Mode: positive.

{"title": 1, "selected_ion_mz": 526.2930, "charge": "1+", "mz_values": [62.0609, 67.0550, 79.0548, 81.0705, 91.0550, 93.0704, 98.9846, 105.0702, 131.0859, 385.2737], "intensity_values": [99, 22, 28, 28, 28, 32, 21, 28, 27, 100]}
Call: Lipid: LPE 22:6 (C27H44NO7P, [M+H]+). Eluted at 6.0 min.
Annotated peaks: 62.0609: C2H8NO+; 67.0550: C5H7+; 79.0548: C6H7+; 81.0705: C6H9+; 91.0550: C7H7+; 93.0704: C7H9+; 98.9846: H4O4P+; 105.0702: C8H9+; 131.0859: C10H11+

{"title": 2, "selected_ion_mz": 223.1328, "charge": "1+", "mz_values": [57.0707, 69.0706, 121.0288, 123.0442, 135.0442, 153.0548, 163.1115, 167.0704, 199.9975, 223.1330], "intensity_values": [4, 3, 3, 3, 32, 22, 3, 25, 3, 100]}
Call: Composition C13H19O3+; not identified further. Eluted at 6.0 min.
Annotated peaks: 57.0707: C4H9+; 69.0706: C5H9+; 121.0288: C7H5O2+; 123.0442: C7H7O2+; 135.0442: C8H7O2+ (loss of C5H12O); 153.0548: C8H9O3+ (loss of C5H10); 163.1115: C11H15O+ (loss of C2H4O2); 167.0704: C9H11O3+ (loss of C4H8); 223.1330: C13H19O3+ precursor

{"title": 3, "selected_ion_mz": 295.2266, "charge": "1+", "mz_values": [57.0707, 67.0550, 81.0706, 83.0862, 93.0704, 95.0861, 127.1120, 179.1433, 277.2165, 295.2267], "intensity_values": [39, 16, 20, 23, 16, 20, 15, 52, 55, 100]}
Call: Composition C18H31O3+; not identified further. Eluted at 6.1 min.
Annotated peaks: 57.0707: C4H9+; 67.0550: C5H7+; 81.0706: C6H9+; 83.0862: C6H11+; 93.0704: C7H9+; 95.0861: C7H11+; 127.1120: C8H15O+; 179.1433: C12H19O+; 277.2165: C18H29O2+ (loss of H2O); 295.2267: C18H31O3+ precursor

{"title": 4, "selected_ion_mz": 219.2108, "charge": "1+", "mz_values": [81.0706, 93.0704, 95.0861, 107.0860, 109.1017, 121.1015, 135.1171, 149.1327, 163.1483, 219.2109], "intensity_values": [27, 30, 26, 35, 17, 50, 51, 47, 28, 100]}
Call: Composition C16H27+; not identified further. Eluted at 6.2 min.
Annotated peaks: 81.0706: C6H9+; 93.0704: C7H9+; 95.0861: C7H11+; 107.0860: C8H11+; 109.1017: C8H13+; 121.1015: C9H13+ (loss of C7H14); 135.1171: C10H15+ (loss of C6H12); 149.1327: C11H17+ (loss of C5H10); 163.1483: C12H19+ (loss of C4H8); 219.2109: C16H27+ precursor

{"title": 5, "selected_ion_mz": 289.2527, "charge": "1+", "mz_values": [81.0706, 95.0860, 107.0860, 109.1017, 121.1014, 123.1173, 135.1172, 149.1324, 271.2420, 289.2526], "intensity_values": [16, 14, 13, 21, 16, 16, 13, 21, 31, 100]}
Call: Composition C20H33O+; not identified further. Eluted at 6.2 min.
Annotated peaks: 81.0706: C6H9+; 95.0860: C7H11+; 107.0860: C8H11+; 109.1017: C8H13+; 121.1014: C9H13+; 123.1173: C9H15+; 135.1172: C10H15+; 149.1324: C11H17+; 271.2420: C20H31+ (loss of H2O); 289.2526: C20H33O+ precursor

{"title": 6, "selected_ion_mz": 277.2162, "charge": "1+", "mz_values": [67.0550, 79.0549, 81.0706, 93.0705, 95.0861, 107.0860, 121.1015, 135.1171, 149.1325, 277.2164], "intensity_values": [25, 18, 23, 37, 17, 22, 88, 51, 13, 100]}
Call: FA 18:3;O, C18H30O3, [M+H-H2O]+ (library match). Eluted at 6.2 min.
Annotated peaks: 67.0550: C5H7+; 79.0549: C6H7+; 81.0706: C6H9+; 93.0705: C7H9+; 95.0861: C7H11+; 107.0860: C8H11+; 121.1015: C9H13+; 135.1171: C10H15+; 149.1325: C11H17+; 277.2164: C18H29O2+ precursor

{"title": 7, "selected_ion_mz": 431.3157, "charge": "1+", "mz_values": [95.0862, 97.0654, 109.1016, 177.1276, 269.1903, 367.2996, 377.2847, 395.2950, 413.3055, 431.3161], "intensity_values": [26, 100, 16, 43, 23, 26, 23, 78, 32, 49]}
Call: CC(CCCC(C)C1CCC2C3C(O)CC4=CC(=O)CCC4(C)C3CCC12C)C(=O)O; C27H42O4, [M+H]+. No standard was run. Eluted at 6.2 min.
Possible structures for C27H42O4 [M+H]+ (probability): CC(CCCC(C)C1CCC2C3C(O)CC4=CC(=O)CCC4(C)C3CCC12C)C(=O)O (0.95); other (0.05)
Annotated peaks: 95.0862: C7H11+; 97.0654: C6H9O+; 109.1016: C8H13+; 177.1276: C12H17O+; 269.1903: C19H25O+; 367.2996: C26H39O+ (loss of CH2O2 + H2O); 377.2847: C27H37O+ (loss of 3 H2O); 395.2950: C27H39O2+ (loss of 2 H2O); 413.3055: C27H41O3+ (loss of H2O); 431.3161: C27H43O4+ precursor

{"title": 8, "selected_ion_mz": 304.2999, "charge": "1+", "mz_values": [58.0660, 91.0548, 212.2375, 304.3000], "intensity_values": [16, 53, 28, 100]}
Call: [M]+ of C21H38N: Benzododecinium, CCCCCCCCCCCC[N+](C)(C)Cc1ccccc1, or an isomer much like it. Eluted at 6.2 min.
Possible structures for C21H38N [M]+ (probability): Benzododecinium, CCCCCCCCCCCC[N+](C)(C)Cc1ccccc1 (0.97); other (0.03)
Annotated peaks: 58.0660: C3H8N+; 91.0548: C7H7+; 212.2375: C14H30N+ (loss of C7H8); 304.3000: C21H38N+ precursor

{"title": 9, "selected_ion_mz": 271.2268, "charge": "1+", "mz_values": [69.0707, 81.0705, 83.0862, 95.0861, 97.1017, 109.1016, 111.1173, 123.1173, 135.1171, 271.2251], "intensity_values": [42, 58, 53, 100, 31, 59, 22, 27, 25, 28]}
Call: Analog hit: FA 18:2;O | [M+H]+ | delta -26.0157 | -C2H2. Likely C16H30O3, observed as [M+H]+. Likely change: C2H2 fewer. The scaffold is a hypothesis. Eluted at 6.3 min.
Annotated peaks: 69.0707: C5H9+; 81.0705: C6H9+; 83.0862: C6H11+; 95.0861: C7H11+; 97.1017: C7H13+; 109.1016: C8H13+; 111.1173: C8H15+; 123.1173: C9H15+; 135.1171: C10H15+; 271.2251: C16H31O3+ precursor

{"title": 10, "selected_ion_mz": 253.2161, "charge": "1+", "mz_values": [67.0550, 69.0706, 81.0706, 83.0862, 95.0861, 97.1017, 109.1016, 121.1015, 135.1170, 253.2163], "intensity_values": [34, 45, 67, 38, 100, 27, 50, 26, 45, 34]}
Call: Composition C16H29O2+; not identified further. Eluted at 6.3 min.
Annotated peaks: 67.0550: C5H7+; 69.0706: C5H9+; 81.0706: C6H9+; 83.0862: C6H11+; 95.0861: C7H11+; 97.1017: C7H13+; 109.1016: C8H13+; 121.1015: C9H13+; 135.1170: C10H15+; 253.2163: C16H29O2+ precursor

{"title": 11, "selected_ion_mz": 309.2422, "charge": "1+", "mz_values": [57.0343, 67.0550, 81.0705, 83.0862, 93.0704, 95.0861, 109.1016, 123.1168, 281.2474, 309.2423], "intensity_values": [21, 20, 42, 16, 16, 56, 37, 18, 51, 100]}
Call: Composition C19H33O3+; not identified further. Eluted at 6.3 min.
Possible structures for C19H32O3 [M+H]+ (probability): formyl (9Z,12Z)-octadeca-9,12-dienoate, CCCCCC=CCC=CCCCCCCCC(=O)OC=O (0.06); 14-(3-oxocyclopenten-1-yl)tetradecanoic acid, O=C(O)CCCCCCCCCCCCCC1=CC(=O)CC1 (0.04); other (0.90)
Annotated peaks: 57.0343: C3H5O+; 67.0550: C5H7+; 81.0705: C6H9+; 83.0862: C6H11+; 93.0704: C7H9+; 95.0861: C7H11+; 109.1016: C8H13+; 123.1168: C9H15+; 281.2474: C18H33O2+ (loss of CO); 309.2423: C19H33O3+ precursor

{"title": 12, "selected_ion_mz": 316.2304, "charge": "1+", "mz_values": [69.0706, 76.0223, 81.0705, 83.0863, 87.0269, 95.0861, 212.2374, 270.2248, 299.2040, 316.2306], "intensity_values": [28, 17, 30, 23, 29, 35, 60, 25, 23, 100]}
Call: C17H34NO2S+; most likely C17H33NO2S as [M+H]+. No structure assigned. Eluted at 6.3 min.
Possible structures for C17H33NO2S [M+H]+ (probability): 2-tridecyl-1,3-thiazolidine-4-carboxylic acid, CCCCCCCCCCCCCC1NC(C(=O)O)CS1 (0.42); other (0.58)
Annotated peaks: 69.0706: C5H9+; 76.0223: C2H6NS+; 81.0705: C6H9+; 83.0863: C6H11+; 87.0269: C4H7S+; 95.0861: C7H11+; 212.2374: C14H30N+; 299.2040: C17H31O2S+ (loss of NH3); 316.2306: C17H34NO2S+ precursor

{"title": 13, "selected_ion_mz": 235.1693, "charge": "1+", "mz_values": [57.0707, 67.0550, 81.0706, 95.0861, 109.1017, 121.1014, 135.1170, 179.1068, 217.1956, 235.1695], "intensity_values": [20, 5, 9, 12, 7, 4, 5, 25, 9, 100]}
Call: C15H23O2+; most likely C15H22O2 as [M+H]+. No structure assigned. Eluted at 6.3 min.
Possible structures for C15H22O2 [M+H]+ (probability): 3,5-Ditert-butyl-4-hydroxybenzaldehyde, CC(C)(C)c1cc(C=O)cc(C(C)(C)C)c1O (0.22); 3,5-Di-tert-butylsalicylaldehyde, CC(C)(C)c1cc(C=O)c(O)c(C(C)(C)C)c1 (0.13); 3,5-Di-tert-butylbenzoic acid, CC(C)(C)c1cc(C(=O)O)cc(C(C)(C)C)c1 (0.04); other (0.61)
Annotated peaks: 57.0707: C4H9+; 67.0550: C5H7+; 81.0706: C6H9+; 95.0861: C7H11+; 109.1017: C8H13+; 121.1014: C9H13+; 135.1170: C10H15+; 179.1068: C11H15O2+ (loss of C4H8); 235.1695: C15H23O2+ precursor

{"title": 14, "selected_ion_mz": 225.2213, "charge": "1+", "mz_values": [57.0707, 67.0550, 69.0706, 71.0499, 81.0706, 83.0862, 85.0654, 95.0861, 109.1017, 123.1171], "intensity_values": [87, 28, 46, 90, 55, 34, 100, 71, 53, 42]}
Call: Composition C15H29O+; not identified further. Eluted at 6.4 min.
Annotated peaks: 57.0707: C4H9+; 67.0550: C5H7+; 69.0706: C5H9+; 71.0499: C4H7O+; 81.0706: C6H9+; 83.0862: C6H11+; 85.0654: C5H9O+; 95.0861: C7H11+; 109.1017: C8H13+; 123.1171: C9H15+

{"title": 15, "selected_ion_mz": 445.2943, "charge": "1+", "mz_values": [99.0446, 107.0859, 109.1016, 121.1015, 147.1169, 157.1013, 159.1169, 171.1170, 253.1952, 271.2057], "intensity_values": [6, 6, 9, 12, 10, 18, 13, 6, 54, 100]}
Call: Composition C27H41O5+; not identified further. Eluted at 6.5 min.
Annotated peaks: 99.0446: C5H7O2+; 107.0859: C8H11+; 109.1016: C8H13+; 121.1015: C9H13+; 147.1169: C11H15+; 157.1013: C12H13+; 159.1169: C12H15+; 171.1170: C13H15+; 253.1952: C19H25+; 271.2057: C19H27O+

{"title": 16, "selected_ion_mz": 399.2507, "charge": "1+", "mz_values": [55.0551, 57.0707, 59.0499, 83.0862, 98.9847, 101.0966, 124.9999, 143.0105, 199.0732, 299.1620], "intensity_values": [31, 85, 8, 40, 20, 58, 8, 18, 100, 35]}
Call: Tri(butoxyethyl)phosphate, CCCCOCCOP(=O)(OCCOCCCC)OCCOCCCC; C18H39O7P, [M+H]+. No standard was run. Eluted at 6.5 min.
Possible structures for C18H39O7P [M+H]+ (probability): Tri(butoxyethyl)phosphate, CCCCOCCOP(=O)(OCCOCCCC)OCCOCCCC (0.97); other (0.03)
Annotated peaks: 55.0551: C4H7+; 57.0707: C4H9+ (*CCCC); 59.0499: C3H7O+; 83.0862: C6H11+; 98.9847: H4O4P+; 101.0966: C6H13O+ (*CCOCCCC); 124.9999: C2H6O4P+; 143.0105: C2H8O5P+; 199.0732: C6H16O5P+; 299.1620: C12H28O6P+ (*OP(=O)(OCCOCCCC)OCCOCCCC)

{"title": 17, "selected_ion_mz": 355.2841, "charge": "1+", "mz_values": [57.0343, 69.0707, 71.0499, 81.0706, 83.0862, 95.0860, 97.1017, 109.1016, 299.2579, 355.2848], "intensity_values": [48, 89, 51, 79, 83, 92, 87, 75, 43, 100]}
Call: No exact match. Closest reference: MG 16:1 ([M+H-H2O]+ 311.2581), shifted by +44.0262 (+C2H4O). That gives C21H39O4+. The link is tentative. Eluted at 6.6 min.
Annotated peaks: 57.0343: C3H5O+; 69.0707: C5H9+; 71.0499: C4H7O+; 81.0706: C6H9+; 83.0862: C6H11+; 95.0860: C7H11+; 97.1017: C7H13+; 109.1016: C8H13+; 355.2848: C21H39O4+ precursor

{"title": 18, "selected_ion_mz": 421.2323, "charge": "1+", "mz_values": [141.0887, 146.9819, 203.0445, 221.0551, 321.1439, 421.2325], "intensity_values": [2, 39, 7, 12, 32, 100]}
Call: C18H39NaO7P+; most likely C18H39O7P as [M+Na]+. No structure assigned. Class: Organic phosphoric acids and derivatives. Eluted at 6.6 min.
Possible structures for C18H39O7P [M+Na]+ (probability): Tri(butoxyethyl)phosphate, CCCCOCCOP(=O)(OCCOCCCC)OCCOCCCC (0.17); other (0.83)
Annotated peaks: 141.0887: C6H14NaO2+; 146.9819: C2H5NaO4P+; 203.0445: C6H13NaO4P+; 221.0551: C6H15NaO5P+; 321.1439: C12H27NaO6P+; 421.2325: C18H39NaO7P+ precursor

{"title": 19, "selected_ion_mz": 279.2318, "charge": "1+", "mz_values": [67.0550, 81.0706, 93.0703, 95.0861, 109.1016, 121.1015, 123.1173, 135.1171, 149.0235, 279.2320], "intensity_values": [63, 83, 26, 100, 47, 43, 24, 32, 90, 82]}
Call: Composition C18H31O2+; not identified further. Eluted at 6.6 min.
Annotated peaks: 67.0550: C5H7+; 81.0706: C6H9+; 93.0703: C7H9+; 95.0861: C7H11+; 109.1016: C8H13+; 121.1015: C9H13+; 123.1173: C9H15+; 135.1171: C10H15+; 279.2320: C18H31O2+ precursor

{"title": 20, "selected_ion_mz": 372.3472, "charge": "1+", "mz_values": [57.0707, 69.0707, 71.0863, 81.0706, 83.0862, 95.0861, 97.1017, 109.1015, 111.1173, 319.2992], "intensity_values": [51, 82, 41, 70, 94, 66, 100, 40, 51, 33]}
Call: Composition C22H46NO3+; not identified further. Eluted at 6.6 min.
Annotated peaks: 57.0707: C4H9+; 69.0707: C5H9+; 71.0863: C5H11+; 81.0706: C6H9+; 83.0862: C6H11+; 95.0861: C7H11+; 97.1017: C7H13+; 109.1015: C8H13+; 111.1173: C8H15+

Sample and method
Organism or sample type: Homo sapiens
Instrument: Q Exactive
Method: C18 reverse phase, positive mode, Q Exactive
Extract: methanol-water (4:1)
Material: blood plasma
Clinical group: healthy
Dataset: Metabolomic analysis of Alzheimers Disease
